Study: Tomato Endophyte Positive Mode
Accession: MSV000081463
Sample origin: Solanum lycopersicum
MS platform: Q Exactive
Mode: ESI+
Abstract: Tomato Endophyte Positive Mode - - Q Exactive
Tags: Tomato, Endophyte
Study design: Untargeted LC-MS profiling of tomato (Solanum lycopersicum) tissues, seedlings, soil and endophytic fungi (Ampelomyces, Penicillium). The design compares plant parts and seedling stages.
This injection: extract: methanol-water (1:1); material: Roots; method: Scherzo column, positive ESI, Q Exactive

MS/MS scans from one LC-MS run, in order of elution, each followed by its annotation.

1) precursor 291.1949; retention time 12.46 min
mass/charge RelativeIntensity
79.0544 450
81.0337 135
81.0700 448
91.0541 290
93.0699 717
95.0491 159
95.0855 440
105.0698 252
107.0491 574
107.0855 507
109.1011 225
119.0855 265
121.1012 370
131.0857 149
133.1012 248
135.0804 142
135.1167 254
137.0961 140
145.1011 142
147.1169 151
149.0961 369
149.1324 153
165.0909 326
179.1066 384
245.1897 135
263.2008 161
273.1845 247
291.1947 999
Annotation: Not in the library, but it fragments like FA 18:4 offset by +13.9793 = +O -H2. (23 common, 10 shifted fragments) That gives C18H26O3 ([M+H]+). Likely change: CH2 oxidized to a carbonyl. The formula is firmer than the structure.
Fragment ions: 291.1947 C18H27O3+ (precursor); 273.1845 C18H25O2+; 179.1066 C11H15O2+; 165.0909 C10H13O2+; 149.1324 C11H17+; 149.0961 C10H13O+; 147.1169 C11H15+; 145.1011 C11H13+; 137.0961 C9H13O+; 135.1167 C10H15+; 135.0804 C9H11O+; 133.1012 C10H13+; 131.0857 C10H11+; 121.1012 C9H13+; 119.0855 C9H11+; 109.1011 C8H13+; 107.0855 C8H11+; 107.0491 C7H7O+; 105.0698 C8H9+; 95.0855 C7H11+; 95.0491 C6H7O+; 93.0699 C7H9+; 91.0541 C7H7+; 81.0700 C6H9+; 81.0337 C5H5O+; 79.0544 C6H7+

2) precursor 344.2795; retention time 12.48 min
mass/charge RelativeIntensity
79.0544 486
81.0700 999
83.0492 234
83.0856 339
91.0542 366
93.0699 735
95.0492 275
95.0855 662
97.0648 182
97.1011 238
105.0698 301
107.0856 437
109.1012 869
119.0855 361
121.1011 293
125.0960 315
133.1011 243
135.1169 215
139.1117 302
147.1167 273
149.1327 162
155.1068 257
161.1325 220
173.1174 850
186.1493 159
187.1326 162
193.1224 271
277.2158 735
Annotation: C19H38NO4+; most likely C19H34O4 as [M+NH4]+. No structure assigned. Class: Fatty Acyls.
Fragment ions: 277.2158 C18H29O2+; 187.1326 C10H19O3+; 186.1493 C10H20NO2+; 173.1174 C9H17O3+; 161.1325 C12H17+; 155.1068 C9H15O2+; 149.1327 C11H17+; 147.1167 C11H15+; 139.1117 C9H15O+; 135.1169 C10H15+; 133.1011 C10H13+; 125.0960 C8H13O+; 121.1011 C9H13+; 119.0855 C9H11+; 109.1012 C8H13+; 107.0856 C8H11+; 105.0698 C8H9+; 97.1011 C7H13+; 97.0648 C6H9O+; 95.0855 C7H11+; 95.0492 C6H7O+; 93.0699 C7H9+; 91.0542 C7H7+; 83.0856 C6H11+; 83.0492 C5H7O+; 81.0700 C6H9+; 79.0544 C6H7+

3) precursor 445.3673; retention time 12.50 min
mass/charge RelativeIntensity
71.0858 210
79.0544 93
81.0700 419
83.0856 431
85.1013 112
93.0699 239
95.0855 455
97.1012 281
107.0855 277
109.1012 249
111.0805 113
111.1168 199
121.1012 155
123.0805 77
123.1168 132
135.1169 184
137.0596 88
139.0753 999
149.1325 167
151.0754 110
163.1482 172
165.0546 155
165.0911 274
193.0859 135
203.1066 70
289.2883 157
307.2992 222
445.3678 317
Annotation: The ion is C29H49O3+.
Fragment ions: 445.3678 C29H49O3+ (precursor); 307.2992 C21H39O+; 289.2883 C21H37+; 203.1066 C13H15O2+; 193.0859 C11H13O3+; 165.0911 C10H13O2+; 165.0546 C9H9O3+; 163.1482 C12H19+; 151.0754 C9H11O2+; 149.1325 C11H17+; 139.0753 C8H11O2+; 137.0596 C8H9O2+; 135.1169 C10H15+; 123.1168 C9H15+; 123.0805 C8H11O+; 121.1012 C9H13+; 111.1168 C8H15+; 111.0805 C7H11O+; 109.1012 C8H13+; 107.0855 C8H11+; 97.1012 C7H13+; 95.0855 C7H11+; 93.0699 C7H9+; 85.1013 C6H13+; 83.0856 C6H11+; 81.0700 C6H9+; 79.0544 C6H7+; 71.0858 C5H11+

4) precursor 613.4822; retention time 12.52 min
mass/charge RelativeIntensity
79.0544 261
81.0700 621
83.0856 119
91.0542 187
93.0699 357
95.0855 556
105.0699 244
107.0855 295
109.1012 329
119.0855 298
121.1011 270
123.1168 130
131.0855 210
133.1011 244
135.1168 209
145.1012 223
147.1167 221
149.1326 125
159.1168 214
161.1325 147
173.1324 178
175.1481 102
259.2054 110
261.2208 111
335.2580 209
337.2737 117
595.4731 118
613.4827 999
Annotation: The ion is C39H65O5+.
Fragment ions: 613.4827 C39H65O5+ (precursor); 595.4731 C39H63O4+; 337.2737 C21H37O3+; 335.2580 C21H35O3+; 261.2208 C18H29O+; 259.2054 C18H27O+; 175.1481 C13H19+; 173.1324 C13H17+; 161.1325 C12H17+; 159.1168 C12H15+; 149.1326 C11H17+; 147.1167 C11H15+; 145.1012 C11H13+; 135.1168 C10H15+; 133.1011 C10H13+; 131.0855 C10H11+; 123.1168 C9H15+; 121.1011 C9H13+; 119.0855 C9H11+; 109.1012 C8H13+; 107.0855 C8H11+; 105.0699 C8H9+; 95.0855 C7H11+; 93.0699 C7H9+; 91.0542 C7H7+; 83.0856 C6H11+; 81.0700 C6H9+; 79.0544 C6H7+

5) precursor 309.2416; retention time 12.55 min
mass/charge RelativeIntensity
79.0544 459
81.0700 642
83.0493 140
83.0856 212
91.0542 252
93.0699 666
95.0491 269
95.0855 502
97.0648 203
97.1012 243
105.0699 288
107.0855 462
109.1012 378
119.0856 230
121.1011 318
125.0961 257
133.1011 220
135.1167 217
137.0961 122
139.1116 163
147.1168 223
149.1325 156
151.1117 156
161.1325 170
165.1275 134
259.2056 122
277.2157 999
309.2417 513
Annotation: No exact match. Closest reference: FA 18:3;O ([M+H]+ 295.2268), shifted by +14.0157 (+CH2). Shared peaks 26, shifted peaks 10. So [M+H]+ of C19H32O3. Likely change: one more CH2 (methylated form or homolog). The scaffold is a hypothesis.
Fragment ions: 309.2417 C19H33O3+ (precursor); 277.2157 C18H29O2+; 259.2056 C18H27O+; 165.1275 C11H17O+; 161.1325 C12H17+; 151.1117 C10H15O+; 149.1325 C11H17+; 147.1168 C11H15+; 139.1116 C9H15O+; 137.0961 C9H13O+; 135.1167 C10H15+; 133.1011 C10H13+; 125.0961 C8H13O+; 121.1011 C9H13+; 119.0856 C9H11+; 109.1012 C8H13+; 107.0855 C8H11+; 105.0699 C8H9+; 97.1012 C7H13+; 97.0648 C6H9O+; 95.0855 C7H11+; 95.0491 C6H7O+; 93.0699 C7H9+; 91.0542 C7H7+; 83.0856 C6H11+; 83.0493 C5H7O+; 81.0700 C6H9+; 79.0544 C6H7+

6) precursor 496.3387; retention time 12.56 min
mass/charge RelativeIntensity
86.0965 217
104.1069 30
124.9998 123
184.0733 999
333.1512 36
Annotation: lysophosphatidylcholine; LPC 16:0; C24H50NO7P; [M+H]+.
Fragment ions: 184.0733 C5H15NO4P+; 124.9998 C2H6O4P+; 86.0965 C5H12N+

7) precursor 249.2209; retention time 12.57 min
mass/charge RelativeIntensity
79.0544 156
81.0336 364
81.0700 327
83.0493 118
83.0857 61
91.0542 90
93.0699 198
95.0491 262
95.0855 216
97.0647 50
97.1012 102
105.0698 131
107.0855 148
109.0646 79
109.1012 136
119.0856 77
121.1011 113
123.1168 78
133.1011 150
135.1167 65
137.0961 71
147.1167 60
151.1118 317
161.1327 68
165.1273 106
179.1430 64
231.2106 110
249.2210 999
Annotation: The ion is C17H29O+.
Fragment ions: 249.2210 C17H29O+ (precursor); 231.2106 C17H27+; 179.1430 C12H19O+; 165.1273 C11H17O+; 161.1327 C12H17+; 151.1118 C10H15O+; 147.1167 C11H15+; 137.0961 C9H13O+; 135.1167 C10H15+; 133.1011 C10H13+; 123.1168 C9H15+; 121.1011 C9H13+; 119.0856 C9H11+; 109.1012 C8H13+; 109.0646 C7H9O+; 107.0855 C8H11+; 105.0698 C8H9+; 97.1012 C7H13+; 97.0647 C6H9O+; 95.0855 C7H11+; 95.0491 C6H7O+; 93.0699 C7H9+; 91.0542 C7H7+; 83.0857 C6H11+; 83.0493 C5H7O+; 81.0700 C6H9+; 81.0336 C5H5O+; 79.0544 C6H7+

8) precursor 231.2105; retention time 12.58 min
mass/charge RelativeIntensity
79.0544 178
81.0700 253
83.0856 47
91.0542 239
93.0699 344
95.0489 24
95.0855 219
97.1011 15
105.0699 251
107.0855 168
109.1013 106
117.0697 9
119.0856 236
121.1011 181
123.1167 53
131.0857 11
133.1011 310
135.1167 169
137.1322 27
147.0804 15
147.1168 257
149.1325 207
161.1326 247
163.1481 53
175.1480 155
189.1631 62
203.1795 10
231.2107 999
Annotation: The ion is C17H27+.
Fragment ions: 231.2107 C17H27+ (precursor); 189.1631 C14H21+; 175.1480 C13H19+; 163.1481 C12H19+; 161.1326 C12H17+; 149.1325 C11H17+; 147.1168 C11H15+; 137.1322 C10H17+; 135.1167 C10H15+; 133.1011 C10H13+; 123.1167 C9H15+; 121.1011 C9H13+; 119.0856 C9H11+; 109.1013 C8H13+; 107.0855 C8H11+; 105.0699 C8H9+; 97.1011 C7H13+; 95.0855 C7H11+; 93.0699 C7H9+; 91.0542 C7H7+; 83.0856 C6H11+; 81.0700 C6H9+; 79.0544 C6H7+

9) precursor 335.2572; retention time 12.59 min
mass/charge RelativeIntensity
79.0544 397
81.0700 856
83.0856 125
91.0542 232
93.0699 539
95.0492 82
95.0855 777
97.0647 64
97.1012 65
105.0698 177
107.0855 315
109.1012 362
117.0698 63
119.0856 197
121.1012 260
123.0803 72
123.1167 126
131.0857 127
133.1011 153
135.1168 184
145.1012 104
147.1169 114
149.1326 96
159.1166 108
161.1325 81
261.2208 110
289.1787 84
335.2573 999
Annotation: The ion is C21H35O3+.
Fragment ions: 335.2573 C21H35O3+ (precursor); 261.2208 C18H29O+; 161.1325 C12H17+; 159.1166 C12H15+; 149.1326 C11H17+; 147.1169 C11H15+; 145.1012 C11H13+; 135.1168 C10H15+; 133.1011 C10H13+; 131.0857 C10H11+; 123.1167 C9H15+; 123.0803 C8H11O+; 121.1012 C9H13+; 119.0856 C9H11+; 117.0698 C9H9+; 109.1012 C8H13+; 107.0855 C8H11+; 105.0698 C8H9+; 97.1012 C7H13+; 97.0647 C6H9O+; 95.0855 C7H11+; 95.0492 C6H7O+; 93.0699 C7H9+; 91.0542 C7H7+; 83.0856 C6H11+; 81.0700 C6H9+; 79.0544 C6H7+

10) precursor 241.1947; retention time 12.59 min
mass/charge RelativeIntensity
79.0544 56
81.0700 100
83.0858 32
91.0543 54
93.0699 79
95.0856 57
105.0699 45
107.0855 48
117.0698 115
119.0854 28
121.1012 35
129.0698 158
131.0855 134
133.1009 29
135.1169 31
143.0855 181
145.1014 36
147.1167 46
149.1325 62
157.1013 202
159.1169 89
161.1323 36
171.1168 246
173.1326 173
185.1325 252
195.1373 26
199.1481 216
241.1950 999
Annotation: The ion is C18H25+.
Fragment ions: 241.1950 C18H25+ (precursor); 199.1481 C15H19+; 185.1325 C14H17+; 173.1326 C13H17+; 171.1168 C13H15+; 161.1323 C12H17+; 159.1169 C12H15+; 157.1013 C12H13+; 149.1325 C11H17+; 147.1167 C11H15+; 145.1014 C11H13+; 143.0855 C11H11+; 135.1169 C10H15+; 133.1009 C10H13+; 131.0855 C10H11+; 129.0698 C10H9+; 121.1012 C9H13+; 119.0854 C9H11+; 117.0698 C9H9+; 107.0855 C8H11+; 105.0699 C8H9+; 95.0856 C7H11+; 93.0699 C7H9+; 91.0543 C7H7+; 83.0858 C6H11+; 81.0700 C6H9+; 79.0544 C6H7+

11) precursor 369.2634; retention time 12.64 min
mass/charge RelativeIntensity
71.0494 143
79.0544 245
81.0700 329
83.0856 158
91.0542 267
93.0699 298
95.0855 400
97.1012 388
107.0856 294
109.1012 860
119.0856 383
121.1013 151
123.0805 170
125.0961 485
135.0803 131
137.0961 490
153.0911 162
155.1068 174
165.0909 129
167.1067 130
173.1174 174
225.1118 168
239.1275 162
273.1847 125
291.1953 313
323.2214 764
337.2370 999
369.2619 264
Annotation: The ion is C21H37O5+.
Fragment ions: 369.2619 C21H37O5+ (precursor); 337.2370 C20H33O4+; 323.2214 C19H31O4+; 291.1953 C18H27O3+; 273.1847 C18H25O2+; 239.1275 C13H19O4+; 225.1118 C12H17O4+; 173.1174 C9H17O3+; 167.1067 C10H15O2+; 165.0909 C10H13O2+; 155.1068 C9H15O2+; 153.0911 C9H13O2+; 137.0961 C9H13O+; 135.0803 C9H11O+; 125.0961 C8H13O+; 123.0805 C8H11O+; 121.1013 C9H13+; 119.0856 C9H11+; 109.1012 C8H13+; 107.0856 C8H11+; 97.1012 C7H13+; 95.0855 C7H11+; 93.0699 C7H9+; 91.0542 C7H7+; 83.0856 C6H11+; 81.0700 C6H9+; 79.0544 C6H7+; 71.0494 C4H7O+

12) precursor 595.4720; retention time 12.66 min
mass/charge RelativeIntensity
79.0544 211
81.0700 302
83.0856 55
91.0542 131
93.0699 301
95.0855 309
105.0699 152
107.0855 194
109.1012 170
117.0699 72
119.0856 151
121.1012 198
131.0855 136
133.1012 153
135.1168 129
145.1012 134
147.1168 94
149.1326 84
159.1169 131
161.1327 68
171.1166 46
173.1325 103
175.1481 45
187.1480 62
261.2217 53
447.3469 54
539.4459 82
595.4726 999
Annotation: The ion is C39H63O4+.
Fragment ions: 595.4726 C39H63O4+ (precursor); 539.4459 C36H59O3+; 447.3469 C28H47O4+; 261.2217 C18H29O+; 187.1480 C14H19+; 175.1481 C13H19+; 173.1325 C13H17+; 171.1166 C13H15+; 161.1327 C12H17+; 159.1169 C12H15+; 149.1326 C11H17+; 147.1168 C11H15+; 145.1012 C11H13+; 135.1168 C10H15+; 133.1012 C10H13+; 131.0855 C10H11+; 121.1012 C9H13+; 119.0856 C9H11+; 117.0699 C9H9+; 109.1012 C8H13+; 107.0855 C8H11+; 105.0699 C8H9+; 95.0855 C7H11+; 93.0699 C7H9+; 91.0542 C7H7+; 83.0856 C6H11+; 81.0700 C6H9+; 79.0544 C6H7+

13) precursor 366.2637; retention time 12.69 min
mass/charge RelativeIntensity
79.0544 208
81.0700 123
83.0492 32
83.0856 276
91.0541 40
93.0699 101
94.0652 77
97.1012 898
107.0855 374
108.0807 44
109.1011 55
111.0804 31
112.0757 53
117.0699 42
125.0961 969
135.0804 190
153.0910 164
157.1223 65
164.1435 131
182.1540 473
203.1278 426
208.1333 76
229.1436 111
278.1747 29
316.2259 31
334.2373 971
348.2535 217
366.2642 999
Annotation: The ion is C21H36NO4+.
Fragment ions: 366.2642 C21H36NO4+ (precursor); 348.2535 C21H34NO3+; 334.2373 C20H32NO3+; 229.1436 C12H21O4+; 208.1333 C12H18NO2+; 203.1278 C10H19O4+; 182.1540 C11H20NO+; 164.1435 C11H18N+; 157.1223 C9H17O2+; 153.0910 C9H13O2+; 135.0804 C9H11O+; 125.0961 C8H13O+; 117.0699 C9H9+; 112.0757 C6H10NO+; 109.1011 C8H13+; 108.0807 C7H10N+; 107.0855 C8H11+; 97.1012 C7H13+; 94.0652 C6H8N+; 93.0699 C7H9+; 91.0541 C7H7+; 83.0856 C6H11+; 81.0700 C6H9+; 79.0544 C6H7+

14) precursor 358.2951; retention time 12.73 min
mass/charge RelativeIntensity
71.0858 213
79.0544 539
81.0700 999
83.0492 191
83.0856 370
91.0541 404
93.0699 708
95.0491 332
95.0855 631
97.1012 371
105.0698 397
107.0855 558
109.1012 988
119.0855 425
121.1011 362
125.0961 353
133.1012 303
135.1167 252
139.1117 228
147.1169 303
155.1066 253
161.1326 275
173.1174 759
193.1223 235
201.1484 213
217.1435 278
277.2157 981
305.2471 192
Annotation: Ion formula probably C20H40NO4+.
Fragment ions: 305.2471 C20H33O2+; 277.2157 C18H29O2+; 217.1435 C11H21O4+; 201.1484 C11H21O3+; 193.1223 C12H17O2+; 173.1174 C9H17O3+; 161.1326 C12H17+; 155.1066 C9H15O2+; 147.1169 C11H15+; 139.1117 C9H15O+; 135.1167 C10H15+; 133.1012 C10H13+; 125.0961 C8H13O+; 121.1011 C9H13+; 119.0855 C9H11+; 109.1012 C8H13+; 107.0855 C8H11+; 105.0698 C8H9+; 97.1012 C7H13+; 95.0855 C7H11+; 95.0491 C6H7O+; 93.0699 C7H9+; 91.0541 C7H7+; 83.0856 C6H11+; 83.0492 C5H7O+; 81.0700 C6H9+; 79.0544 C6H7+; 71.0858 C5H11+

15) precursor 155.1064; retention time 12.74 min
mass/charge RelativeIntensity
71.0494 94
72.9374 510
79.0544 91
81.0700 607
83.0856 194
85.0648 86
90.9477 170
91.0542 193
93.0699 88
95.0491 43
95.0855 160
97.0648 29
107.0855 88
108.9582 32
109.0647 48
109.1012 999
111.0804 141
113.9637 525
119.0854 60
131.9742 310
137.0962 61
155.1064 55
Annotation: C9H15O2+; most likely C9H14O2 as [M+H]+. No structure assigned.
Ranked candidates for C9H14O2 [M+H]+: 3-ethyl-2-ethylidenepentanedial, CC=C(C=O)C(CC)CC=O, p=6%; 5,5-dimethyl-3-methylideneoxepan-2-one, C=C1CC(C)(C)CCOC1=O, p=3%; 3-methylidene-4-propan-2-yloxan-2-one, C=C1C(=O)OCCC1C(C)C, p=3%; other, p=88%
Fragment ions: 155.1064 C9H15O2+ (precursor); 137.0962 C9H13O+; 119.0854 C9H11+; 111.0804 C7H11O+; 109.1012 C8H13+; 109.0647 C7H9O+; 107.0855 C8H11+; 95.0855 C7H11+; 95.0491 C6H7O+; 93.0699 C7H9+; 91.0542 C7H7+; 85.0648 C5H9O+; 83.0856 C6H11+; 81.0700 C6H9+; 79.0544 C6H7+; 71.0494 C4H7O+

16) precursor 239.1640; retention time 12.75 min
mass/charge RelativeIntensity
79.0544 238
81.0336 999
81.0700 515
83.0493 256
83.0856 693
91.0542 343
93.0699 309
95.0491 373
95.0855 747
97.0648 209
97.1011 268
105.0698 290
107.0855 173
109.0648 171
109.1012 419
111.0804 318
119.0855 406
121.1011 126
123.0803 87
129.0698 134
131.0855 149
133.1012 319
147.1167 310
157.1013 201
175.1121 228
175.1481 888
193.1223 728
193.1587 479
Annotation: C14H23O3+; most likely C14H22O3 as [M+H]+. No structure assigned.
Ranked candidates for C14H22O3 [M+H]+: CCOC(=O)CCCCCCCc1ccco1 (in silico), p=13%; ethyl 7-(2-oxocyclopent-3-en-1-yl)heptanoate, CCOC(=O)CCCCCCC1CC=CC1=O, p=3%; other, p=84%
Fragment ions: 193.1587 C13H21O+; 193.1223 C12H17O2+; 175.1481 C13H19+; 175.1121 C12H15O+; 157.1013 C12H13+; 147.1167 C11H15+; 133.1012 C10H13+; 131.0855 C10H11+; 129.0698 C10H9+; 123.0803 C8H11O+; 121.1011 C9H13+; 119.0855 C9H11+; 111.0804 C7H11O+; 109.1012 C8H13+; 109.0648 C7H9O+; 107.0855 C8H11+; 105.0698 C8H9+; 97.1011 C7H13+; 97.0648 C6H9O+; 95.0855 C7H11+; 95.0491 C6H7O+; 93.0699 C7H9+; 91.0542 C7H7+; 83.0856 C6H11+; 83.0493 C5H7O+; 81.0700 C6H9+; 81.0336 C5H5O+; 79.0544 C6H7+

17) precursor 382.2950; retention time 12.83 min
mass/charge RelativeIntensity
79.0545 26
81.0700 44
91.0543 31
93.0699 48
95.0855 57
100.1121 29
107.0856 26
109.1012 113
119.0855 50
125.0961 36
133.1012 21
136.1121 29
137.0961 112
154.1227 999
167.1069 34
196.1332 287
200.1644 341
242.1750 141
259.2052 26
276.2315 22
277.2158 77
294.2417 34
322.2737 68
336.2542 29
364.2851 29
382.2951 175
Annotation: The ion is C22H40NO4+.
Fragment ions: 382.2951 C22H40NO4+ (precursor); 322.2737 C20H36NO2+; 277.2158 C18H29O2+; 242.1750 C13H24NO3+; 200.1644 C11H22NO2+; 196.1332 C11H18NO2+; 154.1227 C9H16NO+; 137.0961 C9H13O+; 119.0855 C9H11+; 109.1012 C8H13+; 95.0855 C7H11+; 93.0699 C7H9+; 81.0700 C6H9+

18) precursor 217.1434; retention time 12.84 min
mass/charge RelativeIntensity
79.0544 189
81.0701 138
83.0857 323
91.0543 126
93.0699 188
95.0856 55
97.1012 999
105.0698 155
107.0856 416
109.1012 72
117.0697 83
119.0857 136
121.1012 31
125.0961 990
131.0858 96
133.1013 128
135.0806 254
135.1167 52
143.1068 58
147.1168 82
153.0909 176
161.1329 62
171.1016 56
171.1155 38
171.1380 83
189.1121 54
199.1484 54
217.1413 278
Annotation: The ion is C11H21O4+.
Fragment ions: 217.1413 C11H21O4+ (precursor); 189.1121 C9H17O4+; 171.1380 C10H19O2+; 171.1016 C9H15O3+; 153.0909 C9H13O2+; 143.1068 C8H15O2+; 135.1167 C10H15+; 135.0806 C9H11O+; 133.1013 C10H13+; 131.0858 C10H11+; 125.0961 C8H13O+; 119.0857 C9H11+; 117.0697 C9H9+; 109.1012 C8H13+; 107.0856 C8H11+; 105.0698 C8H9+; 97.1012 C7H13+; 95.0856 C7H11+; 93.0699 C7H9+; 91.0543 C7H7+; 83.0857 C6H11+; 81.0701 C6H9+; 79.0544 C6H7+

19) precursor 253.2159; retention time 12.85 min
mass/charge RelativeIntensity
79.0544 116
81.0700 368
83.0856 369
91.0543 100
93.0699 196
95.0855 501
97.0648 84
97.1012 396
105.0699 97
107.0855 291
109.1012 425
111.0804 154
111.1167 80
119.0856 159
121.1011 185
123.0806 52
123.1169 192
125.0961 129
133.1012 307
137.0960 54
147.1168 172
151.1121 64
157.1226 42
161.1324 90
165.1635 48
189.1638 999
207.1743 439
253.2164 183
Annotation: The ion is C16H29O2+.
Fragment ions: 253.2164 C16H29O2+ (precursor); 207.1743 C14H23O+; 189.1638 C14H21+; 165.1635 C12H21+; 157.1226 C9H17O2+; 151.1121 C10H15O+; 137.0960 C9H13O+; 133.1012 C10H13+; 125.0961 C8H13O+; 123.1169 C9H15+; 123.0806 C8H11O+; 121.1011 C9H13+; 119.0856 C9H11+; 111.1167 C8H15+; 111.0804 C7H11O+; 109.1012 C8H13+; 107.0855 C8H11+; 105.0699 C8H9+; 97.1012 C7H13+; 97.0648 C6H9O+; 95.0855 C7H11+; 93.0699 C7H9+; 91.0543 C7H7+; 83.0856 C6H11+; 81.0700 C6H9+; 79.0544 C6H7+

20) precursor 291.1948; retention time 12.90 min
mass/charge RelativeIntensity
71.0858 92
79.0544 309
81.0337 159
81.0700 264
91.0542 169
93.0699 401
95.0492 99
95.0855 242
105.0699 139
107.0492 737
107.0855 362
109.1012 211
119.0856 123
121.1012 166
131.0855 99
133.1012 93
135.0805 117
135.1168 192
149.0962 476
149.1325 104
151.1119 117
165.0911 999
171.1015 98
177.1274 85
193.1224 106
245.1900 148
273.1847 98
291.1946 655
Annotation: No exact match. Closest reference: FA 18:4;O ([M+H-H2O]+ 275.2006), shifted by +15.9949 (+O). 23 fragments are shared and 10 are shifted. That gives C18H27O3+. The scaffold is a hypothesis.
Fragment ions: 291.1946 C18H27O3+ (precursor); 273.1847 C18H25O2+; 245.1900 C17H25O+; 177.1274 C12H17O+; 165.0911 C10H13O2+; 151.1119 C10H15O+; 149.0962 C10H13O+; 135.1168 C10H15+; 135.0805 C9H11O+; 133.1012 C10H13+; 131.0855 C10H11+; 121.1012 C9H13+; 119.0856 C9H11+; 109.1012 C8H13+; 107.0855 C8H11+; 107.0492 C7H7O+; 105.0699 C8H9+; 95.0855 C7H11+; 95.0492 C6H7O+; 93.0699 C7H9+; 91.0542 C7H7+; 81.0700 C6H9+; 79.0544 C6H7+

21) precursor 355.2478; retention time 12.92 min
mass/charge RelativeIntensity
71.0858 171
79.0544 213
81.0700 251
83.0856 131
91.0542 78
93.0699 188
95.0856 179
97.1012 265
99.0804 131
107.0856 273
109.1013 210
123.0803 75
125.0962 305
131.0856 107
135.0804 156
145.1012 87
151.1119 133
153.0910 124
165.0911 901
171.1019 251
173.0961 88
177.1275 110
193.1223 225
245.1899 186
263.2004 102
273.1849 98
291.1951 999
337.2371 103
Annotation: C20H35O5+; most likely C20H34O5 as [M+H]+. No structure assigned.
Fragment ions: 337.2371 C20H33O4+; 291.1951 C18H27O3+; 273.1849 C18H25O2+; 263.2004 C17H27O2+; 245.1899 C17H25O+; 193.1223 C12H17O2+; 177.1275 C12H17O+; 173.0961 C12H13O+; 171.1019 C9H15O3+; 165.0911 C10H13O2+; 153.0910 C9H13O2+; 151.1119 C10H15O+; 145.1012 C11H13+; 135.0804 C9H11O+; 131.0856 C10H11+; 125.0962 C8H13O+; 123.0803 C8H11O+; 109.1013 C8H13+; 107.0856 C8H11+; 99.0804 C6H11O+; 97.1012 C7H13+; 95.0856 C7H11+; 93.0699 C7H9+; 91.0542 C7H7+; 83.0856 C6H11+; 81.0700 C6H9+; 79.0544 C6H7+; 71.0858 C5H11+

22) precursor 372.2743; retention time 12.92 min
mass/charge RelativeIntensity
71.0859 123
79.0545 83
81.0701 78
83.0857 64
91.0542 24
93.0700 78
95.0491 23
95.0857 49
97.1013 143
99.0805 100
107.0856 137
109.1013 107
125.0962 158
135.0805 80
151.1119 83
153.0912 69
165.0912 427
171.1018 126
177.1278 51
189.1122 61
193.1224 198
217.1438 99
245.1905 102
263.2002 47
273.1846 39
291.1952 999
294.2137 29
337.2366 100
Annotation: C20H38NO5+; most likely C20H34O5 as [M+NH4]+. No structure assigned.
Fragment ions: 337.2366 C20H33O4+; 291.1952 C18H27O3+; 263.2002 C17H27O2+; 245.1905 C17H25O+; 217.1438 C11H21O4+; 193.1224 C12H17O2+; 189.1122 C9H17O4+; 177.1278 C12H17O+; 171.1018 C9H15O3+; 165.0912 C10H13O2+; 153.0912 C9H13O2+; 151.1119 C10H15O+; 135.0805 C9H11O+; 125.0962 C8H13O+; 109.1013 C8H13+; 107.0856 C8H11+; 99.0805 C6H11O+; 97.1013 C7H13+; 95.0857 C7H11+; 93.0700 C7H9+; 83.0857 C6H11+; 81.0701 C6H9+; 79.0545 C6H7+; 71.0859 C5H11+
